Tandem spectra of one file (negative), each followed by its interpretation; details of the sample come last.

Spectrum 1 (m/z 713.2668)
VS [70-100%]: 713.2666 [precursor] | S [30-70%]: 163.0401 [C9H7O3-] | M [10-30%]: 119.0500 [C8H7O-] 129.0193 [C5H5O4-] 177.0405 [C6H9O6-] 71.0137 [C3H3O2-] 195.0512 [C6H11O7-] 183.1392 [C11H19O2-] 145.0295 [C9H5O2-] 99.0089 [C4H3O3-] | W [0-10%]: 161.0606 [C10H9O2-] 59.0137 [C2H3O2-] 75.0086 [C2H3O3-] 205.0502 [C11H9O4-]
Assignment: Ion C33H45O17-, likely [M-H]- of C33H46O17; structure open. Estimated probability 0.96. CE 27.5.

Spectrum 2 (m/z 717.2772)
VS [70-100%]: 165.0556 [C9H9O3-] | S [30-70%]: 525.2144 [C29H33O9-] 150.0320 [C8H6O3-•] 555.2243 [C30H35O10-] | M [10-30%]: 195.0667 [C10H11O4-] 329.1407 [C19H21O5-] 477.1934 [C28H29O7-] 175.0757 | W [0-10%]: 59.0138 [C2H3O2-] 687.2639 178.0630 149.0245 175.0405 180.0423
Assignment: Ion C36H45O15-, likely [M-H]- of C36H46O15; structure open. Estimated probability 0.95. CE 27.5.

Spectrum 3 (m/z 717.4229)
VS [70-100%]: 59.0138 [C2H3O2-] | M [10-30%]: 73.0294 [C3H5O2-] 113.0245 [C5H5O3-] 71.0138 [C3H3O2-] 101.0244 [C4H5O3-] 675.4124 [C38H59O10- loss of C2H2O] 657.4023 [C38H57O9- loss of C2H4O2] 89.0244 [C3H5O3-] 717.4211 [precursor] 161.0457 [C6H9O5-] | W [0-10%]: 85.0294 [C4H5O2-] 119.0352 [C4H7O4-] 179.0555 [C6H11O6-] 83.0139
Assignment: Ion formula C40H61O11-; adduct and structure open. Estimated probability 0.99. CE 27.5.

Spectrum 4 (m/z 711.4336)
VS [70-100%]: 651.4122 [C36H59O10- loss of C2H4O2] | S [30-70%]: 59.0138 [C2H3O2-] 89.0244 [C3H5O3-] 71.0137 [C3H3O2-] | M [10-30%]: 101.0244 [C4H5O3-] 113.0244 [C5H5O3-] | W [0-10%]: 119.0349 [C4H7O4-] 85.0295 [C4H5O2-] 581.3171 563.3081 [C27H47O12-] 521.2983 [C25H45O11-] 95.0138
Assignment: Ion formula C38H63O12-; adduct and structure open. Estimated probability 0.95. CE 27.5.

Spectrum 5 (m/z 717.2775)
VS [70-100%]: 555.2241 [C30H35O10-] 477.1920 [C28H29O7-] | S [30-70%]: 525.2134 [C29H33O9-] 165.0556 [C9H9O3-] 150.0322 [C8H6O3-•] 329.1398 [C19H21O5-] | M [10-30%]: 447.1822 [C27H27O6-] 192.0795 [C11H12O3-•] 175.0763 [C11H11O2-] 178.0636 [C10H10O3-•] 177.0558 [C10H9O3-] 195.0664 [C10H11O4-] 164.0477 [C9H8O3-•] | W [0-10%]: 149.0607 [C9H9O2-]
Assignment: Ion C36H45O15-, likely [M-H]- of C36H46O15; structure open. Estimated probability 0.97. CE 27.5.

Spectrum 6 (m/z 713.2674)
VS [70-100%]: 713.2659 [precursor] | S [30-70%]: 163.0400 [C9H7O3-] 653.4178 59.0138 [C2H3O2-] | M [10-30%]: 119.0501 [C8H7O-] 71.0137 [C3H3O2-] 195.0511 [C6H11O7-] 177.0410 [C6H9O6-] 89.0244 [C3H5O3-] 129.0195 [C5H5O4-] 183.1389 [C11H19O2-] 99.0088 [C4H3O3-] 145.0292 [C9H5O2-] 101.0246 [C4H5O3-]
Assignment: Ion C33H45O17-, likely [M-H]- of C33H46O17; structure open. Estimated probability 0.96. CE 27.5.

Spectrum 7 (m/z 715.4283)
VS [70-100%]: 715.4285 [precursor] | S [30-70%]: 255.2332 [C16H31O2-] 183.1391 [C11H19O2-] | W [0-10%]: 85.0295 [C4H5O2-] 165.1288 [C11H17O-] 113.0245 [C5H5O3-] 75.0085 [C2H3O3-] 59.0139 [C2H3O2-] 99.0087 [C4H3O3-] 71.0137 [C3H3O2-] 95.0136 [C5H3O2-] 87.0087 72.9931
Assignment: Ion C37H63O13-, likely [M-H]- of C37H64O13; structure open. Estimated probability 0.96. CE 27.5.

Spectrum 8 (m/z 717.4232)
VS [70-100%]: 59.0138 [C2H3O2-] | S [30-70%]: 657.4011 [C38H57O9- loss of C2H4O2] | M [10-30%]: 717.4280 [precursor] 675.4126 [C38H59O10- loss of C2H2O] 71.0137 [C3H3O2-] | W [0-10%]: 73.0294 [C3H5O2-] 101.0244 [C4H5O3-] 89.0245 [C3H5O3-] 113.0246 [C5H5O3-] 85.0296 119.0349 404.6671 83.0139 621.7288
Assignment: Ion formula C40H61O11-; adduct and structure open. Estimated probability 0.99. CE 27.5.

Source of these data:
Organism listed for the study: Astragalus membranaceus
Acquired on: Q Exactive
Data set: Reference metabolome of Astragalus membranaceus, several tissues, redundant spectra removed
